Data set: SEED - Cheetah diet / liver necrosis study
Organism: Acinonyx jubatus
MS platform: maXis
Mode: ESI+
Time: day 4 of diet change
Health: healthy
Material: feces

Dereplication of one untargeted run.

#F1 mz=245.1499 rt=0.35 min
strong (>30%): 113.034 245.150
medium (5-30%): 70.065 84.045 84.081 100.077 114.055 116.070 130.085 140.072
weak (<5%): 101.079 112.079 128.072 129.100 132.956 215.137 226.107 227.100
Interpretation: Composition C11H21N2O4+; not identified further.
Assigned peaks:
m/z 245.150 precursor
m/z 140.072 C7H10NO2+
m/z 128.072 C6H10NO2+
m/z 116.070 C5H10NO2+
m/z 114.055 C5H8NO2+
m/z 113.034 C4H5N2O2+
m/z 84.081 C5H10N+
m/z 84.045 C4H6NO+
m/z 70.065 C4H8N+

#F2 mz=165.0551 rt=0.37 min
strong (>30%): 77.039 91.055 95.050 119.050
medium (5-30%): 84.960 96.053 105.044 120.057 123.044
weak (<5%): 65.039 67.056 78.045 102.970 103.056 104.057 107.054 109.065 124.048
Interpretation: Composition C9H9O3+; not identified further.
Assigned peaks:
m/z 123.044 C7H7O2+ (C2H2O lost)
m/z 119.050 C8H7O+ (CH2O2 lost)
m/z 109.065 C7H9O+ (C2O2 lost)
m/z 95.050 C6H7O+ (C3H2O2 lost)
m/z 91.055 C7H7+ (C2H2O3 lost)
m/z 77.039 C6H5+ (C3H4O3 lost)
m/z 65.039 C5H5+

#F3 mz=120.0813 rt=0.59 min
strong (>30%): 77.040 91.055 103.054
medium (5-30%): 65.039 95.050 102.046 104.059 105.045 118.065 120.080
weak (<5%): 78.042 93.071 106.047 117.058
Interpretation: Composition C8H10N+; not identified further.
Assigned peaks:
m/z 120.080 precursor
m/z 103.054 C8H7+ (NH3 lost)
m/z 102.046 C8H6+•
m/z 93.071 C7H9+ (HCN lost)
m/z 91.055 C7H7+ (CH3N lost)
m/z 77.040 C6H5+ (C2H5N lost)
m/z 65.039 C5H5+ (C3H5N lost)

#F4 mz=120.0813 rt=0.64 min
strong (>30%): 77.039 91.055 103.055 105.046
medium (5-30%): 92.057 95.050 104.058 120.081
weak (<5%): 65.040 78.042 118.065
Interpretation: Composition C8H10N+; not identified further.
Assigned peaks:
m/z 120.081 precursor
m/z 103.055 C8H7+ (NH3 lost)
m/z 91.055 C7H7+ (CH3N lost)
m/z 77.039 C6H5+ (C2H5N lost)

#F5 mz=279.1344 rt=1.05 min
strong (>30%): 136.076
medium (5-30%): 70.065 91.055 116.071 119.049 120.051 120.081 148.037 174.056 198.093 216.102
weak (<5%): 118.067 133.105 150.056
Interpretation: tyrosyl-proline, NC(Cc1ccc(O)cc1)C(=O)N1CCCC1C(=O)O or a close isomer (C14H18N2O4, [M+H]+). Likely class: Carboxylic acids and derivatives.
Chance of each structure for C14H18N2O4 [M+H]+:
tyrosyl-proline, NC(Cc1ccc(O)cc1)C(=O)N1CCCC1C(=O)O: 92%
other: 8%
Assigned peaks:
m/z 216.102 C13H14NO2+ (CH5NO2 lost)
m/z 198.093 C13H12NO+ (CH7NO3 lost)
m/z 174.056 C10H8NO2+
m/z 136.076 C8H10NO+
m/z 120.081 C8H10N+
m/z 119.049 C8H7O+
m/z 116.071 C5H10NO2+
m/z 91.055 C7H7+
m/z 70.065 C4H8N+

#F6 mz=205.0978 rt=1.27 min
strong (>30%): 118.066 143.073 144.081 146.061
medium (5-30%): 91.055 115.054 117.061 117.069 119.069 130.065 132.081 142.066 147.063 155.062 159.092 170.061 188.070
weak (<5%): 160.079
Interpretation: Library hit: Tryptophan; C11H12N2O2; [M+H]+; NC(Cc1c[nH]c2ccccc12)C(=O)O. Compound class: Organoheterocyclic compounds > Indoles and derivatives.
Assigned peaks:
m/z 170.061 C11H8NO+ (H2O + NH3 lost)
m/z 159.092 C10H11N2+ tryptophan immonium
m/z 146.061 C9H8NO+ (C2H5NO lost)
m/z 144.081 C10H10N+ (CH3NO2 lost)
m/z 143.073 C10H9N+•
m/z 142.066 C10H8N+ (CH5NO2 lost)
m/z 132.081 C9H10N+ (piece *Cc1c[nH]c2ccccc12)
m/z 130.065 C9H8N+ indolylmethyl (quinolinium)
m/z 118.066 C8H8N+ (piece *c1c[nH]c2ccccc12)
m/z 115.054 C9H7+ (C2H6N2O2 lost)
m/z 91.055 C7H7+

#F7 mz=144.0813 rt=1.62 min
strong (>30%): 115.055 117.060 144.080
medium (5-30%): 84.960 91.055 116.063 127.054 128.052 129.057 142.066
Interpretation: Composition C10H10N+; not identified further. Likely class: Indoles and derivatives.
Assigned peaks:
m/z 144.080 precursor
m/z 127.054 C10H7+ (NH3 lost)
m/z 116.063 C9H8+•
m/z 115.055 C9H7+ (CH3N lost)
m/z 91.055 C7H7+ (C3H3N lost)

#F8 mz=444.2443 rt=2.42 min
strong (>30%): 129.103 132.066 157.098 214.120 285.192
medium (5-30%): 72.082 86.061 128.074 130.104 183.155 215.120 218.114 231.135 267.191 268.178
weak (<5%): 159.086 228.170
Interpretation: Likely formula C19H33N5O7 ([M+H]+, ion C19H34N5O7+). Likely class: Carboxylic acids and derivatives.
Chance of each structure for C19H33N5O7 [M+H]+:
CC(C)C(NC(=O)CN)C(=O)NCC(=O)NC(C(=O)N1CC(O)CC1C(=O)O)C(C)C (in silico): 18%
other: 82%
Assigned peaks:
m/z 285.192 C13H25N4O3+
m/z 231.135 C10H19N2O4+
m/z 218.114 C8H16N3O4+
m/z 157.098 C7H13N2O2+
m/z 132.066 C5H10NO3+
m/z 129.103 C6H13N2O+
m/z 72.082 C4H10N+

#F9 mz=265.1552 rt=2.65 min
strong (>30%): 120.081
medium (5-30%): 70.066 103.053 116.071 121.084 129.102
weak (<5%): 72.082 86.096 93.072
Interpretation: Likely formula C14H20N2O3 ([M+H]+, ion C14H21N2O3+). Likely class: Carboxylic acids and derivatives.
Assigned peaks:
m/z 129.102 C6H13N2O+
m/z 120.081 C8H10N+
m/z 116.071 C5H10NO2+
m/z 86.096 C5H12N+
m/z 70.066 C4H8N+

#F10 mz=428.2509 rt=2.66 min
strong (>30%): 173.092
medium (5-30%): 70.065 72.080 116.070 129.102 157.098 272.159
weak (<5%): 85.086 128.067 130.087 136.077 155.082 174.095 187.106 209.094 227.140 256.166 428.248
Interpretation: Likely formula C19H33N5O6 ([M+H]+, ion C19H34N5O6+). Likely class: Polypeptides.
Assigned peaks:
m/z 428.248 precursor
m/z 256.166 C12H22N3O3+
m/z 173.092 C7H13N2O3+
m/z 157.098 C7H13N2O2+
m/z 129.102 C6H13N2O+
m/z 116.070 C5H10NO2+
m/z 70.065 C4H8N+

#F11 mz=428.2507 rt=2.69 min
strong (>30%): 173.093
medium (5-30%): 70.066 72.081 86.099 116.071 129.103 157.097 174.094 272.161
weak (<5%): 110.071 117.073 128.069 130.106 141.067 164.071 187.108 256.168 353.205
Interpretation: Likely formula C19H33N5O6 ([M+H]+, ion C19H34N5O6+). Likely class: Polypeptides.
Chance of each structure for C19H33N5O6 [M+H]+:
CC(C)C(NC(=O)CN)C(=O)NC(C(=O)NCC(=O)N1CCCC1C(=O)O)C(C)C (in silico): 17%
CC(C)C(N)C(=O)NCC(=O)NC(C(=O)NCC(=O)N1CCCC1C(=O)O)C(C)C (in silico): 5%
other: 78%
Assigned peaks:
m/z 272.161 C12H22N3O4+
m/z 173.093 C7H13N2O3+
m/z 129.103 C6H13N2O+
m/z 116.071 C5H10NO2+
m/z 72.081 C4H10N+
m/z 70.066 C4H8N+

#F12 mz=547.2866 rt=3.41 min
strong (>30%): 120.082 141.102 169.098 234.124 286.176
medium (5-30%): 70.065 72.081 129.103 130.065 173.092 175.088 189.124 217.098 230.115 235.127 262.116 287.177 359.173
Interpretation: Likely formula C26H38N6O7 ([M+H]+, ion C26H39N6O7+). Likely class: Polypeptides.
Chance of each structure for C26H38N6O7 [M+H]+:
CC(NC(=O)C1CCCN1C(=O)C(Cc1ccccc1)NC(=O)C(N)CC(N)=O)C(=O)NC(C(=O)O)C(C)C (in silico): 23%
other: 77%
Assigned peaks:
m/z 359.173 C18H23N4O4+
m/z 262.116 C8H16N5O5+
m/z 234.124 C12H16N3O2+
m/z 217.098 C12H13N2O2+
m/z 189.124 C8H17N2O3+
m/z 173.092 C7H13N2O3+
m/z 169.098 C8H13N2O2+
m/z 141.102 C7H13N2O+
m/z 130.065 C9H8N+
m/z 129.103 C6H13N2O+
m/z 120.082 C8H10N+
m/z 72.081 C4H10N+
m/z 70.065 C4H8N+

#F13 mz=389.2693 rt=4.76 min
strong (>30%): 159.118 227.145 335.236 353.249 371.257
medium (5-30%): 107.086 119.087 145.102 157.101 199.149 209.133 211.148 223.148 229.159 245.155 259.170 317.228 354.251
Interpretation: 3alpha,6beta,7beta,12alpha-Tetrahydroxy-5beta-cholan-24-oic Acid, C24H40O6, [M+H-2H2O]+, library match (level 2). SMILES CC(CCC(=O)O)C1CCC2C3C(O)C(O)C4CC(O)CCC4(C)C3CC(O)C12C The spectrum does not separate it from 2b-Hydroxycholate (CC(CCC(=O)O)C1CCC2C3C(O)CC4CC(O)C(O)CC4(C)C3CC(O)C12C). Compound class: Steroids and steroid derivatives.
Assigned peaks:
m/z 371.257 C24H35O3+ (H2O lost)
m/z 353.249 C24H33O2+ (2 H2O lost)
m/z 335.236 C24H31O+ (3 H2O lost)
m/z 317.228 C24H29+ (H8O4 lost)
m/z 259.170 C17H23O2+
m/z 245.155 C16H21O2+
m/z 229.159 C16H21O+
m/z 227.145 C16H19O+
m/z 211.148 C16H19+
m/z 209.133 C16H17+
m/z 199.149 C15H19+
m/z 159.118 C12H15+
m/z 157.101 C12H13+
m/z 145.102 C11H13+
m/z 119.087 C9H11+
m/z 107.086 C8H11+

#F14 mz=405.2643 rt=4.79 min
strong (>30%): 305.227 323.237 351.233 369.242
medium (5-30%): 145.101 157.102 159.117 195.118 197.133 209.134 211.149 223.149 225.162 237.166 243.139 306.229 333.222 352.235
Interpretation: [M+H]+ of 3a-7,12-diketo-cholanic-acid (C24H36O5); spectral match. CC(CCC(=O)O)C1CCC2C3C(=O)CC4CC(O)CCC4(C)C3CC(=O)C12C Stereochemistry is not determined. Class: Steroids and steroid derivatives.
Assigned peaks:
m/z 369.242 C24H33O3+ (2 H2O lost)
m/z 351.233 C24H31O2+ (3 H2O lost)
m/z 333.222 C24H29O+ (H8O4 lost)
m/z 323.237 C23H31O+ (CH6O4 lost)
m/z 305.227 C23H29+
m/z 243.139 C16H19O2+
m/z 211.149 C16H19+
m/z 209.134 C16H17+
m/z 197.133 C15H17+
m/z 195.118 C15H15+
m/z 159.117 C12H15+
m/z 157.102 C12H13+
m/z 145.101 C11H13+

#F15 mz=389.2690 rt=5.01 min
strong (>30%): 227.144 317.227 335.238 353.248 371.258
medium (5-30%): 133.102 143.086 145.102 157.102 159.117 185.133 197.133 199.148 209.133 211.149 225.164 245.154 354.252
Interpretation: Composition C24H37O4+; not identified further. Likely class: Steroids and steroid derivatives.
Assigned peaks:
m/z 371.258 C24H35O3+ (H2O lost)
m/z 353.248 C24H33O2+ (2 H2O lost)
m/z 335.238 C24H31O+ (3 H2O lost)
m/z 317.227 C24H29+ (H8O4 lost)
m/z 245.154 C16H21O2+
m/z 227.144 C16H19O+
m/z 225.164 C17H21+
m/z 211.149 C16H19+
m/z 209.133 C16H17+
m/z 199.148 C15H19+
m/z 197.133 C15H17+
m/z 185.133 C14H17+
m/z 159.117 C12H15+
m/z 157.102 C12H13+
m/z 145.102 C11H13+
m/z 143.086 C11H11+
m/z 133.102 C10H13+

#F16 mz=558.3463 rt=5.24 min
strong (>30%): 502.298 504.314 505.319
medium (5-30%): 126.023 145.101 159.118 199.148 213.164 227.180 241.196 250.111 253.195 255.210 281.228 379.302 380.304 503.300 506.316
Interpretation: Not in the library, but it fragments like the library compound (CC(CCC(O)C(C)C(=O)NCCS(=O)(=O)O)C1CCC2C3C(O)CC4CC(O)CCC4(C)C3CC(O)C12C) offset by -15.9949 = -O. 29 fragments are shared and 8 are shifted. Likely C29H51NO7S, observed as [M+H]+. Suggests one oxygen fewer (a deoxy form). The link is tentative.
Assigned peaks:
m/z 281.228 C21H29+
m/z 255.210 C19H27+
m/z 253.195 C19H25+
m/z 250.111 C10H20NO4S+
m/z 241.196 C18H25+
m/z 227.180 C17H23+
m/z 213.164 C16H21+
m/z 159.118 C12H15+
m/z 145.101 C11H13+
m/z 126.023 C2H8NO3S+

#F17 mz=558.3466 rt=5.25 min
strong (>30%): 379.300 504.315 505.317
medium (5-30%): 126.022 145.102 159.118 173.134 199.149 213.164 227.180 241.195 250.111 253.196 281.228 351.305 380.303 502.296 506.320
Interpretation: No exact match. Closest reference: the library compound, CC(CCC(O)C(C)C(=O)NCCS(=O)(=O)O)C1CCC2C3C(O)CC4CC(O)CCC4(C)C3CC(O)C12C ([M+H]+ 574.3408), shifted by -15.9949 (-O). (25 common, 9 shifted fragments) Ion C29H52NO7S+, neutral C29H51NO7S. Treat the relationship as a lead only.
Assigned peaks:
m/z 504.315 C29H46NO4S+ (3 H2O lost)
m/z 502.296 C26H46O7S+•
m/z 379.300 C27H39O+
m/z 351.305 C26H39+
m/z 281.228 C21H29+
m/z 253.196 C19H25+
m/z 250.111 C10H20NO4S+
m/z 241.195 C18H25+
m/z 227.180 C17H23+
m/z 213.164 C16H21+
m/z 199.149 C15H19+
m/z 173.134 C13H17+
m/z 159.118 C12H15+
m/z 145.102 C11H13+
m/z 126.022 C2H8NO3S+

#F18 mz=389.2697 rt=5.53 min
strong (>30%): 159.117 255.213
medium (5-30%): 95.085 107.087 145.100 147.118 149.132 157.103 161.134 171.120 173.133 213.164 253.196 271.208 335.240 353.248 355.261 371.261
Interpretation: Composition C24H37O4+; not identified further.
Assigned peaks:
m/z 371.261 C24H35O3+ (H2O lost)
m/z 353.248 C24H33O2+ (2 H2O lost)
m/z 255.213 C19H27+
m/z 253.196 C19H25+
m/z 213.164 C16H21+
m/z 173.133 C13H17+
m/z 161.134 C12H17+
m/z 159.117 C12H15+
m/z 149.132 C11H17+
m/z 147.118 C11H15+

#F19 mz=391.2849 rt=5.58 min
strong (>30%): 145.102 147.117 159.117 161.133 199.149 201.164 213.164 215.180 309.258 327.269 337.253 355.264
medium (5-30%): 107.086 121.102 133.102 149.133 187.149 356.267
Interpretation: Putatively 12-Ketolithocholic acid (C24H38O4, [M+H]+): CC(CCC(=O)O)C1CCC2C3CCC4CC(O)CCC4(C)C3CC(=O)C12C A positional isomer or stereoisomer could give the same spectrum. Compound class: Steroids and steroid derivatives.
Assigned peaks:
m/z 355.264 C24H35O2+ (2 H2O lost)
m/z 337.253 C24H33O+ (3 H2O lost)
m/z 327.269 C23H35O+ (CH2O2 + H2O lost)
m/z 309.258 C23H33+ (CH6O4 lost)
m/z 215.180 C16H23+
m/z 213.164 C16H21+
m/z 201.164 C15H21+
m/z 199.149 C15H19+
m/z 187.149 C14H19+
m/z 161.133 C12H17+
m/z 159.117 C12H15+
m/z 149.133 C11H17+
m/z 147.117 C11H15+
m/z 145.102 C11H13+
m/z 133.102 C10H13+
m/z 121.102 C9H13+
m/z 107.086 C8H11+

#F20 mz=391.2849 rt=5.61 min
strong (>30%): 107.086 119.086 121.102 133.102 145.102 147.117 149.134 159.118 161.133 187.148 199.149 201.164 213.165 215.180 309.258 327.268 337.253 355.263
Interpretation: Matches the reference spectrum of 12-Ketolithocholic acid. Formula C24H38O4, ion [M+H]+, structure CC(CCC(=O)O)C1CCC2C3CCC4CC(O)CCC4(C)C3CC(=O)C12C. Belongs to Lipids and lipid-like molecules / Steroids and steroid derivatives.
Assigned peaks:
m/z 355.263 C24H35O2+ (2 H2O lost)
m/z 337.253 C24H33O+ (3 H2O lost)
m/z 327.268 C23H35O+ (CH2O2 + H2O lost)
m/z 309.258 C23H33+ (CH6O4 lost)
m/z 215.180 C16H23+
m/z 213.165 C16H21+
m/z 201.164 C15H21+
m/z 199.149 C15H19+
m/z 187.148 C14H19+
m/z 161.133 C12H17+
m/z 159.118 C12H15+
m/z 149.134 C11H17+
m/z 147.117 C11H15+
m/z 145.102 C11H13+
m/z 133.102 C10H13+
m/z 121.102 C9H13+
m/z 119.086 C9H11+
m/z 107.086 C8H11+

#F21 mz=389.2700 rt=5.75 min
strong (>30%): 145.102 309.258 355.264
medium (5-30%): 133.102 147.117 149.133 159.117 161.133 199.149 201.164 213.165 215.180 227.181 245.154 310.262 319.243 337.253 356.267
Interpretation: Composition C24H37O4+; not identified further. Likely class: Steroids and steroid derivatives.
Chance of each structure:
3,12-Diketocholanic acid, CC(CCC(=O)O)C1CCC2C3CCC4CC(=O)CCC4(C)C3CC(=O)C12C as [M+H]+: 6%
3-alpha-7-beta-12-keto, CC(CCC(=O)O)C1CCC2C3C(O)CC4CC(O)CCC4(C)C3CC(=O)C12C as [M+H-H2O]+: 5%
other: 89%
Assigned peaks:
m/z 309.258 C23H33+ (CH4O4 lost)
m/z 245.154 C16H21O2+
m/z 227.181 C17H23+
m/z 215.180 C16H23+
m/z 213.165 C16H21+
m/z 201.164 C15H21+
m/z 199.149 C15H19+
m/z 161.133 C12H17+
m/z 159.117 C12H15+
m/z 149.133 C11H17+
m/z 147.117 C11H15+
m/z 145.102 C11H13+
m/z 133.102 C10H13+

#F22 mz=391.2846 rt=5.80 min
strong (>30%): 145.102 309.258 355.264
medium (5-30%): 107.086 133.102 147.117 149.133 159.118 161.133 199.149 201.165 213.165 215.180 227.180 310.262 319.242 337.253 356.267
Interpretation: 12-Ketolithocholic acid, C24H38O4, [M+H]+, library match (level 2). SMILES CC(CCC(=O)O)C1CCC2C3CCC4CC(O)CCC4(C)C3CC(=O)C12C. Belongs to Lipids and lipid-like molecules / Steroids and steroid derivatives.
Assigned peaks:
m/z 355.264 C24H35O2+ (2 H2O lost)
m/z 337.253 C24H33O+ (3 H2O lost)
m/z 319.242 C24H31+ (H8O4 lost)
m/z 309.258 C23H33+ (CH6O4 lost)
m/z 227.180 C17H23+
m/z 215.180 C16H23+
m/z 213.165 C16H21+
m/z 201.165 C15H21+
m/z 199.149 C15H19+
m/z 161.133 C12H17+
m/z 159.118 C12H15+
m/z 149.133 C11H17+
m/z 147.117 C11H15+
m/z 145.102 C11H13+
m/z 133.102 C10H13+
m/z 107.086 C8H11+

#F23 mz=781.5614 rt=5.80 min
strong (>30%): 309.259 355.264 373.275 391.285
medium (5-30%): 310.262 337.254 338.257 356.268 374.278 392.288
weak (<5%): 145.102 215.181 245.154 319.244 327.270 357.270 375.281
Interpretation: Composition C48H77O8+; not identified further. Likely class: Steroids and steroid derivatives.
Assigned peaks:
m/z 391.285 C24H39O4+
m/z 373.275 C24H37O3+
m/z 355.264 C24H35O2+
m/z 337.254 C24H33O+
m/z 309.259 C23H33+

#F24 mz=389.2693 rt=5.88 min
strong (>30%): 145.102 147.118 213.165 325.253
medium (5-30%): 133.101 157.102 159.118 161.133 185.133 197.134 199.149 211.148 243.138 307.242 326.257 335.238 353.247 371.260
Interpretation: Composition C24H37O4+; not identified further. Likely class: Steroids and steroid derivatives.
Assigned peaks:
m/z 371.260 C24H35O3+ (H2O lost)
m/z 353.247 C24H33O2+ (2 H2O lost)
m/z 335.238 C24H31O+ (3 H2O lost)
m/z 325.253 C23H33O+ (CH2O2 + H2O lost)
m/z 307.242 C23H31+ (CH6O4 lost)
m/z 243.138 C16H19O2+
m/z 213.165 C16H21+
m/z 211.148 C16H19+
m/z 199.149 C15H19+
m/z 197.134 C15H17+
m/z 185.133 C14H17+
m/z 161.133 C12H17+
m/z 159.118 C12H15+
m/z 157.102 C12H13+
m/z 147.118 C11H15+
m/z 145.102 C11H13+
m/z 133.101 C10H13+

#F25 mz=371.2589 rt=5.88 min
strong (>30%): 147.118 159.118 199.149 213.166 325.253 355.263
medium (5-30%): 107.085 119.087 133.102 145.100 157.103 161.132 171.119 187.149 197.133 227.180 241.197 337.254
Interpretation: Level 3: related to the [M+H-2H2O]+ ion of 3a,4b,7a-trihydroxy-5b-cholanoic acid, CC(CCC(=O)O)C1CCC2C3C(O)CC4C(O)C(O)CCC4(C)C3CCC12C, with -H2 (-2.0157 Da). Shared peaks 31, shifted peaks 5. Ion formula C24H35O3+. The formula is firmer than the structure. May be an in-source fragment of F24.
Assigned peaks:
m/z 241.197 C18H25+
m/z 227.180 C17H23+
m/z 199.149 C15H19+
m/z 197.133 C15H17+
m/z 187.149 C14H19+
m/z 161.132 C12H17+
m/z 159.118 C12H15+
m/z 147.118 C11H15+
m/z 133.102 C10H13+
m/z 119.087 C9H11+
m/z 107.085 C8H11+

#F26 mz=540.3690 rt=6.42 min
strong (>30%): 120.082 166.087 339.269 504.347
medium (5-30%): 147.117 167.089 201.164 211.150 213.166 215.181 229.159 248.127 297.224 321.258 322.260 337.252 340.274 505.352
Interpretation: Phe-DCA, C33H49NO5, [M+H]+, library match (level 2). SMILES CC(CCC(=O)NC(Cc1ccccc1)C(=O)O)C1CCC2C3CCC4CC(O)CCC4(C)C3CC(O)C12C The spectrum does not separate it from Phenylalanine conjugated chenodeoxycholic acid (CC(CCC(=O)NC(Cc1ccccc1)C(=O)O)C1CCC2C3C(O)CC4CC(O)CCC4(C)C3CCC12C).
Assigned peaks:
m/z 504.347 C33H46NO3+ (2 H2O lost)
m/z 339.269 C24H35O+
m/z 321.258 C24H33+
m/z 297.224 C21H29O+
m/z 229.159 C16H21O+
m/z 215.181 C16H23+
m/z 211.150 C16H19+
m/z 201.164 C15H21+
m/z 166.087 C9H12NO2+
m/z 147.117 C11H15+
m/z 120.082 C8H10N+

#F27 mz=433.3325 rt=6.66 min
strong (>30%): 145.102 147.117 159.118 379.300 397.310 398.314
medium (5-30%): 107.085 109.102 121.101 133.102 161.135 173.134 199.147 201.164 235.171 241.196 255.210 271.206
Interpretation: Composition C27H45O4+; not identified further. Likely class: Steroids and steroid derivatives.
Assigned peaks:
m/z 397.310 C27H41O2+ (2 H2O lost)
m/z 379.300 C27H39O+ (3 H2O lost)
m/z 271.206 C19H27O+
m/z 255.210 C19H27+
m/z 241.196 C18H25+
m/z 235.171 C15H23O2+
m/z 201.164 C15H21+
m/z 173.134 C13H17+
m/z 159.118 C12H15+
m/z 147.117 C11H15+
m/z 145.102 C11H13+
m/z 133.102 C10H13+
m/z 121.101 C9H13+
m/z 109.102 C8H13+
m/z 107.085 C8H11+

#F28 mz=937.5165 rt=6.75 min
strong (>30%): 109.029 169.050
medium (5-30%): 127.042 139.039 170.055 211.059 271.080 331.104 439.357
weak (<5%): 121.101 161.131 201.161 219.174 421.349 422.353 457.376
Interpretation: Composition C49H77O17+; not identified further. Likely class: Prenol lipids.
Assigned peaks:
m/z 439.357 C30H47O2+
m/z 421.349 C30H45O+
m/z 331.104 C14H19O9+
m/z 169.050 C8H9O4+
m/z 139.039 C7H7O3+
m/z 121.101 C9H13+
m/z 109.029 C6H5O2+

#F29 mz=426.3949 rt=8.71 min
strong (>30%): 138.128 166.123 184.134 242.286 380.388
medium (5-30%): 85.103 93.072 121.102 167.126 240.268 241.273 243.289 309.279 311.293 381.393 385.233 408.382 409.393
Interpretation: Likely formula C26H51NO3 ([M+H]+, ion C26H52NO3+). Likely class: Fatty Acyls.
Chance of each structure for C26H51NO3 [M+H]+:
CCCCCCCCCCCCCCCCNC(=O)CCCCCCCCC(=O)O (in silico): 18%
other: 82%
Assigned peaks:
m/z 380.388 C25H50NO+ (CH2O2 lost)
m/z 309.279 C20H37O2+
m/z 242.286 C16H36N+
m/z 184.134 C10H18NO2+
m/z 166.123 C10H16NO+
m/z 138.128 C9H16N+
m/z 121.102 C9H13+

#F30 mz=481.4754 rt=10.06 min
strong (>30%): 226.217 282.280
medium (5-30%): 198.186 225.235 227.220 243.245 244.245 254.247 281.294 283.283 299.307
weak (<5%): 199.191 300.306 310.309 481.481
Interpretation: Likely formula C30H60N2O2 ([M+H]+, ion C30H61N2O2+).
Chance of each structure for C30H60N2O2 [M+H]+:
CCCCCCCCCCCCCCCC(=O)NCCNC(=O)CCCCCCCCCCC (in silico): 18%
other: 82%
Assigned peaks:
m/z 299.307 C18H39N2O+
m/z 282.280 C18H36NO+
m/z 243.245 C14H31N2O+
m/z 226.217 C14H28NO+
m/z 198.186 C12H24NO+

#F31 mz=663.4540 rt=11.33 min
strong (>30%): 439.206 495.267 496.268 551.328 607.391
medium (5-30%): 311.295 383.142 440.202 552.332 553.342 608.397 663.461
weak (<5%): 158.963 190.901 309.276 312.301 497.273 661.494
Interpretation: Putatively Tris(2,4-di-tert-butylphenyl)phosphate (C42H63O4P, [M+H]+): CC(C)(C)c1ccc(OP(=O)(Oc2ccc(C(C)(C)C)cc2C(C)(C)C)Oc2ccc(C(C)(C)C)cc2C(C)(C)C)c(C(C)(C)C)c1. (Organic phosphoric acids and derivatives).
Assigned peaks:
m/z 663.461 precursor
m/z 607.391 C38H56O4P+ (C4H8 lost)
m/z 551.328 C34H48O4P+
m/z 495.267 C30H40O4P+
m/z 439.206 C26H32O4P+
m/z 383.142 C22H24O4P+
